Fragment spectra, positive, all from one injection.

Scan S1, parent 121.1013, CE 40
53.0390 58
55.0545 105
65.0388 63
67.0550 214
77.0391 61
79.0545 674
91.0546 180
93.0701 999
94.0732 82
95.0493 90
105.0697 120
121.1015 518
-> Ion formula C9H13+; adduct and structure open. May be an in-source fragment. (p = 1.00). Elutes at 6.9 min.
Peak assignments: 53.0390: C4H5+; 55.0545: C4H7+; 65.0388: C5H5+; 67.0550: C5H7+; 77.0391: C6H5+; 79.0545: C6H7+; 91.0546: C7H7+; 93.0701: C7H9+; 105.0697: C8H9+; 121.1015: precursor

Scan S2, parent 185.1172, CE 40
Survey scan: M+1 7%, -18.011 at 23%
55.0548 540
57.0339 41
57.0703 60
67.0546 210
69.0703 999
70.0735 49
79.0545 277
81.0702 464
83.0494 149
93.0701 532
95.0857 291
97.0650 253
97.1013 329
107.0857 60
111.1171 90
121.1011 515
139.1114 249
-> Ion formula C10H17O3+; adduct and structure open. May be an in-source fragment. (p = 1.00). Elutes at 6.9 min.
Peak assignments: 55.0548: C4H7+; 57.0339: C3H5O+; 57.0703: C4H9+; 67.0546: C5H7+; 69.0703: C5H9+; 79.0545: C6H7+; 81.0702: C6H9+; 83.0494: C5H7O+; 93.0701: C7H9+; 95.0857: C7H11+; 97.0650: C6H9O+; 97.1013: C7H13+; 107.0857: C8H11+; 111.1171: C8H15+; 121.1011: C9H13+; 139.1114: C9H15O+

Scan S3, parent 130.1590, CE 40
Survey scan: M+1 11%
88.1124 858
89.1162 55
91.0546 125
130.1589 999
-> Ion formula C8H20N+; adduct and structure open. Class: Organonitrogen compounds. (p = 1.00). Elutes at 7.0 min.
Peak assignments: 88.1124: C5H14N+; 130.1589: precursor

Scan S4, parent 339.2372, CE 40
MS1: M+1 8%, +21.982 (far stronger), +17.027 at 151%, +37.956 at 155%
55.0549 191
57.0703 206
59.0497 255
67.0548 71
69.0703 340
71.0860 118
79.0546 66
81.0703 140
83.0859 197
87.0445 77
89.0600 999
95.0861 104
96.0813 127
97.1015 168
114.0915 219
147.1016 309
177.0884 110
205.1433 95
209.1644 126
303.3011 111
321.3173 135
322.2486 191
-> Ion C16H35O7+, likely [M+H]+ of C16H34O7; structure open. Class: Organooxygen compounds. (p = 0.97). Elutes at 6.9 min.
Peak assignments: 55.0549: C4H7+; 57.0703: C4H9+; 59.0497: C3H7O+; 67.0548: C5H7+; 69.0703: C5H9+; 71.0860: C5H11+; 79.0546: C6H7+; 81.0703: C6H9+; 83.0859: C6H11+; 87.0445: C4H7O2+; 89.0600: C4H9O2+; 95.0861: C7H11+; 97.1015: C7H13+; 147.1016: C7H15O3+; 205.1433: C10H21O4+
Possible structures for C16H34O7 [M+H]+ (probability): CC(O)COC(C)COC(C)COC(C)COCCOCCO: 9%; CC(CO)OCC(C)OCC(C)OCC(C)OCCOCCO (in silico): 3%; none of these: 88%

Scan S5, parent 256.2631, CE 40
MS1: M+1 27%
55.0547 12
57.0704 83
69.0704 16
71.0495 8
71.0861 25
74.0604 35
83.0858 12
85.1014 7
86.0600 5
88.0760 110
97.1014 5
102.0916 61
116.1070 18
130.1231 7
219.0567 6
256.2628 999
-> [M+H]+, C16H33NO, CCCCCCCCCCCCCCCC(N)=O, Palmitamide [level 2] Chain isomers are possible. (Lipids and lipid-like molecules / Fatty Acyls). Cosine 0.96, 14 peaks. Elutes at 6.9 min.
Peak assignments: 55.0547: C4H7+; 57.0704: C4H9+; 69.0704: C5H9+; 71.0495: C4H7O+; 71.0861: C5H11+; 74.0604: C3H8NO+; 83.0858: C6H11+; 85.1014: C6H13+; 86.0600: C4H8NO+; 88.0760: C4H10NO+; 97.1014: C7H13+; 102.0916: C5H12NO+; 116.1070: C6H14NO+; 130.1231: C7H16NO+; 256.2628: precursor

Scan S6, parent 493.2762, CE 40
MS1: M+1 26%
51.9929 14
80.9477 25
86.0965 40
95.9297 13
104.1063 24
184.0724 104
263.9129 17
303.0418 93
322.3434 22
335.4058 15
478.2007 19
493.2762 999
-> Unassigned. Elutes at 6.9 min.

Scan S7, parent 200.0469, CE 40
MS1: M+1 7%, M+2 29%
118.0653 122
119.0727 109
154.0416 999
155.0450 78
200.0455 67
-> Putatively Fenclonine (C9H10ClNO2, [M+H]+): NC(Cc1ccc(Cl)cc1)C(=O)O. Compound class: Organic acids and derivatives / Carboxylic acids and derivatives. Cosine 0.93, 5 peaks. Elutes at 6.9 min.
Peak assignments: 118.0653: C8H8N+; 119.0727: C8H9N+•; 154.0416: C8H9ClN+; 200.0455: precursor

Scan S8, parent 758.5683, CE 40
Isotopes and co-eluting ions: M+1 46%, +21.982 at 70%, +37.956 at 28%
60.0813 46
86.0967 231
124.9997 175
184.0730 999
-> Lipid: PC 34:2 (C42H80NO8P, [M+H]+). Elutes at 7.0 min.
Peak assignments: 60.0813: C3H10N+; 86.0967: C5H12N+; 124.9997: C2H6O4P+; 184.0730: C5H15NO4P+

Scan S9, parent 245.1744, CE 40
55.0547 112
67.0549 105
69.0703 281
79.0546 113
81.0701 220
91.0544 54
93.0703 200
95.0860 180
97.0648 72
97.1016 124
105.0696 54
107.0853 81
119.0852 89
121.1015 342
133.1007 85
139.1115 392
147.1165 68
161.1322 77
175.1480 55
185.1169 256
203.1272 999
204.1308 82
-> Ion C13H25O4+, likely [M+H]+ of C13H24O4; structure open. (p = 0.92). Elutes at 6.9 min.
Peak assignments: 55.0547: C4H7+; 67.0549: C5H7+; 69.0703: C5H9+; 79.0546: C6H7+; 81.0701: C6H9+; 91.0544: C7H7+; 93.0703: C7H9+; 95.0860: C7H11+; 97.0648: C6H9O+; 97.1016: C7H13+; 105.0696: C8H9+; 107.0853: C8H11+; 119.0852: C9H11+; 121.1015: C9H13+; 133.1007: C10H13+; 139.1115: C9H15O+; 147.1165: C11H15+; 161.1322: C12H17+; 185.1169: C10H17O3+; 203.1272: C10H19O4+

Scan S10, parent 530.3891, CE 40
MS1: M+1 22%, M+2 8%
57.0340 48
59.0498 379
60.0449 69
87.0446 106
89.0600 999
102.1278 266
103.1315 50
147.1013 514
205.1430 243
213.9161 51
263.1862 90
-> Ion formula C25H56NO10+; adduct and structure open. (p = 0.97). Elutes at 6.9 min.
Peak assignments: 57.0340: C3H5O+; 59.0498: C3H7O+; 87.0446: C4H7O2+; 89.0600: C4H9O2+; 147.1013: C7H15O3+; 205.1430: C10H21O4+; 263.1862: C13H27O5+

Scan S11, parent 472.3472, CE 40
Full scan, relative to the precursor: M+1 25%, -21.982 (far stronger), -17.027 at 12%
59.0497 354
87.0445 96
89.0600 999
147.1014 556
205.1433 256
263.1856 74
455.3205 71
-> Ion C22H50NO9+, likely [M+NH4]+ of C22H46O9; structure open. Class: Organooxygen compounds. (p = 0.99). Elutes at 6.9 min.
Peak assignments: 59.0497: C3H7O+; 87.0445: C4H7O2+; 89.0600: C4H9O2+; 147.1014: C7H15O3+; 205.1433: C10H21O4+; 455.3205: C22H47O9+

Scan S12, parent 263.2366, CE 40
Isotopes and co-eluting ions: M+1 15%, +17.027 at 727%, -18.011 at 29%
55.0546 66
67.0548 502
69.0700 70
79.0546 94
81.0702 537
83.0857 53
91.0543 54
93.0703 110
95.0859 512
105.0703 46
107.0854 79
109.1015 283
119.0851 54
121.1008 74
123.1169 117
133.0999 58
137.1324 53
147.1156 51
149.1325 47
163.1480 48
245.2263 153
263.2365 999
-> Ion formula C18H31O+; adduct and structure open. Class: Fatty Acyls. (p = 1.00). Elutes at 6.9 min.
Peak assignments: 55.0546: C4H7+; 67.0548: C5H7+; 69.0700: C5H9+; 79.0546: C6H7+; 81.0702: C6H9+; 83.0857: C6H11+; 91.0543: C7H7+; 93.0703: C7H9+; 95.0859: C7H11+; 105.0703: C8H9+; 107.0854: C8H11+; 109.1015: C8H13+; 119.0851: C9H11+; 121.1008: C9H13+; 123.1169: C9H15+; 137.1324: C10H17+; 149.1325: C11H17+; 163.1480: C12H19+; 245.2263: C18H29+; 263.2365: precursor

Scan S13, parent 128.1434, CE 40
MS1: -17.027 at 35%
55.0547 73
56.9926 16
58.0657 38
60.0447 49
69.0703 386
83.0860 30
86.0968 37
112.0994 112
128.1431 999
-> Ion formula C8H18N+; adduct and structure open. (p = 1.00). Elutes at 6.9 min.
Peak assignments: 55.0547: C4H7+; 58.0657: C3H8N+; 69.0703: C5H9+; 83.0860: C6H11+; 86.0968: C5H12N+; 128.1431: precursor

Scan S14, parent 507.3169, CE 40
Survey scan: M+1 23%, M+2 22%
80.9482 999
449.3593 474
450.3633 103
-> Not annotated. Elutes at 6.9 min.

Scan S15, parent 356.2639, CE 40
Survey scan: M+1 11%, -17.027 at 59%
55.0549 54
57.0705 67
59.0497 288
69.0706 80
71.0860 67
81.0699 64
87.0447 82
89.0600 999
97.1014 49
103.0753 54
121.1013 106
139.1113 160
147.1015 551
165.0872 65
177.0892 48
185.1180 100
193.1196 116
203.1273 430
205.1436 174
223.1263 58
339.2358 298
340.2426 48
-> Ion C16H38NO7+, likely [M+NH4]+ of C16H34O7; structure open. Class: Organooxygen compounds. (p = 0.93). Elutes at 6.9 min.
Peak assignments: 55.0549: C4H7+; 57.0705: C4H9+; 59.0497: C3H7O+; 69.0706: C5H9+; 71.0860: C5H11+; 81.0699: C6H9+; 87.0447: C4H7O2+; 89.0600: C4H9O2+; 97.1014: C7H13+; 103.0753: C5H11O2+; 121.1013: C9H13+; 139.1113: C9H15O+; 147.1015: C7H15O3+; 185.1180: C10H17O3+
Possible structures for C16H34O7 [M+NH4]+ (probability): CC(O)COC(C)COC(C)COC(C)COCCOCCO: 14%; OCCCOCCCOCCCOCCCOCCOCCO (in silico): 4%; none of these: 82%

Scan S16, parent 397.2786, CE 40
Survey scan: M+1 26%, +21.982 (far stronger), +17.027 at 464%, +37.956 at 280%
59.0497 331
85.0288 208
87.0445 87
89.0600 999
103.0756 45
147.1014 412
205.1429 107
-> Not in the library, but it fragments like PPG (7) (CC(O)COC(C)COC(C)COC(C)COC(C)COC(C)COC(C)CO) offset by -28.0313 = -C2H4. Formula C19H40O8, [M+H]+. The link is tentative. Elutes at 6.9 min.
Peak assignments: 59.0497: C3H7O+; 89.0600: C4H9O2+; 147.1014: C7H15O3+; 205.1429: C10H21O4+

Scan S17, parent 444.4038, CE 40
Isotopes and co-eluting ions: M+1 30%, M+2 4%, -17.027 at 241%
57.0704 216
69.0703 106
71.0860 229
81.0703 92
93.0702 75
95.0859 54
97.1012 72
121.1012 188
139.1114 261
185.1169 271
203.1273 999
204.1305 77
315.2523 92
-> Ion C26H54NO4+, likely [M+NH4]+ of C26H50O4; structure open. Class: Fatty Acyls. (p = 0.92). Elutes at 6.9 min.
Peak assignments: 57.0704: C4H9+; 69.0703: C5H9+; 71.0860: C5H11+; 81.0703: C6H9+; 93.0702: C7H9+; 95.0859: C7H11+; 97.1012: C7H13+; 121.1012: C9H13+; 139.1114: C9H15O+; 185.1169: C10H17O3+; 203.1273: C10H19O4+; 315.2523: C18H35O4+
Possible structures for C26H50O4 [M+NH4]+ (probability): bis (2ethylhexyl) sebacate, CCCCC(CC)COC(=O)CCCCCCCCC(=O)OCC(CC)CCCC: 22%; Dioctyl sebacate, CCCCCCCCOC(=O)CCCCCCCCC(=O)OCCCCCCCC: 8%; none of these: 70%

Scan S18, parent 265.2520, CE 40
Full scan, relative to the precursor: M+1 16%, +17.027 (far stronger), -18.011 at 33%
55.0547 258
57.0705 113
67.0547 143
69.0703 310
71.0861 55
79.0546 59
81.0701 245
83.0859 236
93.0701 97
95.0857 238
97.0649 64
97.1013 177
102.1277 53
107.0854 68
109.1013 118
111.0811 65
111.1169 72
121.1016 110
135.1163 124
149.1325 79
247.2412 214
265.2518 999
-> Ion formula C18H33O+; adduct and structure open. Class: Fatty Acyls. (p = 1.00). Elutes at 6.9 min.
Peak assignments: 55.0547: C4H7+; 57.0705: C4H9+; 67.0547: C5H7+; 69.0703: C5H9+; 71.0861: C5H11+; 79.0546: C6H7+; 81.0701: C6H9+; 83.0859: C6H11+; 93.0701: C7H9+; 95.0857: C7H11+; 97.0649: C6H9O+; 97.1013: C7H13+; 107.0854: C8H11+; 109.1013: C8H13+; 111.0811: C7H11O+; 111.1169: C8H15+; 121.1016: C9H13+; 135.1163: C10H15+; 149.1325: C11H17+; 265.2518: precursor

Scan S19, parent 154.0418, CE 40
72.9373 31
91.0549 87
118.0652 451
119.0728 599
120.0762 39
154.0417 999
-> Ion formula C8H9ClN+; adduct and structure open. May be an in-source fragment. (p = 0.99). Elutes at 7.0 min.
Peak assignments: 91.0549: C7H7+; 118.0652: C8H8N+; 119.0728: C8H9N+•; 154.0417: precursor

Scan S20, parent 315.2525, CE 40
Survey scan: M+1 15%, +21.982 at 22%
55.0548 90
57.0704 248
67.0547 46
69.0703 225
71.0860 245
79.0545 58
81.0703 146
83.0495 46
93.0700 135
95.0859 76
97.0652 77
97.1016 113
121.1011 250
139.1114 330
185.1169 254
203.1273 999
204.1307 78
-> Ion C18H35O4+, likely [M+H]+ of C18H34O4; structure open. Class: Fatty Acyls. (p = 1.00). Elutes at 6.9 min.
Peak assignments: 55.0548: C4H7+; 57.0704: C4H9+; 67.0547: C5H7+; 69.0703: C5H9+; 71.0860: C5H11+; 79.0545: C6H7+; 81.0703: C6H9+; 83.0495: C5H7O+; 93.0700: C7H9+; 95.0859: C7H11+; 97.0652: C6H9O+; 97.1016: C7H13+; 121.1011: C9H13+; 139.1114: C9H15O+; 185.1169: C10H17O3+; 203.1273: C10H19O4+
Possible structures for C18H34O4 [M+H]+ (probability): 10-(2-ethylhexoxy)-10-oxodecanoic acid, CCCCC(CC)COC(=O)CCCCCCCCC(=O)O: 13%; Dibutyl sebacate, CCCCOC(=O)CCCCCCCCC(=O)OCCCC: 10%; 10-octoxy-10-oxodecanoic acid, CCCCCCCCOC(=O)CCCCCCCCC(=O)O: 5%; none of these: 72%

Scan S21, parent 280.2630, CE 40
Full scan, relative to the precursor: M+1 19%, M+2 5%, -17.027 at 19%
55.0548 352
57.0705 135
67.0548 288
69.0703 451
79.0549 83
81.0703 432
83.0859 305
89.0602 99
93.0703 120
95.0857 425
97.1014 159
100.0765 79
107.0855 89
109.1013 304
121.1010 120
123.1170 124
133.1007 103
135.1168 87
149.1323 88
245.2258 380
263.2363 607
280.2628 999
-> Ion formula C18H34NO+; adduct and structure open. Class: Fatty Acyls. May be an in-source fragment. (p = 1.00). Elutes at 6.9 min.
Peak assignments: 55.0548: C4H7+; 57.0705: C4H9+; 67.0548: C5H7+; 69.0703: C5H9+; 79.0549: C6H7+; 81.0703: C6H9+; 83.0859: C6H11+; 93.0703: C7H9+; 95.0857: C7H11+; 97.1014: C7H13+; 100.0765: C5H10NO+; 107.0855: C8H11+; 109.1013: C8H13+; 121.1010: C9H13+; 123.1170: C9H15+; 133.1007: C10H13+; 135.1168: C10H15+; 149.1323: C11H17+; 245.2258: C18H29+; 263.2363: C18H31O+; 280.2628: precursor

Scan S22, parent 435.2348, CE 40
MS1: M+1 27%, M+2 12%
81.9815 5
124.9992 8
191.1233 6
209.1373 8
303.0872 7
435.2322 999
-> No confident match or formula. Elutes at 7.0 min.

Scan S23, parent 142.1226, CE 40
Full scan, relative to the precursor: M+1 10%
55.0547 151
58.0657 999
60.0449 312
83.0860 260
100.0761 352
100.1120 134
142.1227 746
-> Ion formula C8H16NO+; adduct and structure open. (p = 0.99). Elutes at 6.9 min.
Peak assignments: 55.0547: C4H7+; 58.0657: C3H8N+; 60.0449: C2H6NO+; 83.0860: C6H11+; 100.0761: C5H10NO+; 100.1120: C6H14N+; 142.1227: precursor

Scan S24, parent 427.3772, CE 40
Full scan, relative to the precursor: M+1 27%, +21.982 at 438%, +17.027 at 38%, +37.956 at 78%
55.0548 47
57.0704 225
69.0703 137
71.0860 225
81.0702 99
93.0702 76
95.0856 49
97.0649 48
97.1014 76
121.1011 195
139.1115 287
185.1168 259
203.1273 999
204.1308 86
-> Ion C26H51O4+, likely [M+H]+ of C26H50O4; structure open. Class: Fatty Acyls. (p = 0.99). Elutes at 6.9 min.
Peak assignments: 55.0548: C4H7+; 57.0704: C4H9+; 69.0703: C5H9+; 71.0860: C5H11+; 81.0702: C6H9+; 93.0702: C7H9+; 95.0856: C7H11+; 97.0649: C6H9O+; 97.1014: C7H13+; 121.1011: C9H13+; 139.1115: C9H15O+; 185.1168: C10H17O3+; 203.1273: C10H19O4+
Possible structures for C26H50O4 [M+H]+ (probability): bis (2ethylhexyl) sebacate, CCCCC(CC)COC(=O)CCCCCCCCC(=O)OCC(CC)CCCC: 11%; Dioctyl sebacate, CCCCCCCCOC(=O)CCCCCCCCC(=O)OCCCCCCCC: 8%; none of these: 81%

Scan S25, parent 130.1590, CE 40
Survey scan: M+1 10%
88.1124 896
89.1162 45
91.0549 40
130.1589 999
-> Ion formula C8H20N+; adduct and structure open. Class: Organonitrogen compounds. (p = 1.00). Elutes at 6.9 min.
Peak assignments: 88.1124: C5H14N+; 130.1589: precursor

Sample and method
Organism: Homo sapiens
Acquired on: Thermo Q Exactive HF-X Orbitrap
This injection: method: positive ion mode; material: gastric cancer cells; strain: SNU-668 Erastin-resistant; genotype: ESRP1 knockdown (shRNA); sample source: siESRP1_2; chromatography: Reversed phase; ACQUITY UPLC HSS T3 (100 x 2.1 mm, 1.8 µm)
Dataset: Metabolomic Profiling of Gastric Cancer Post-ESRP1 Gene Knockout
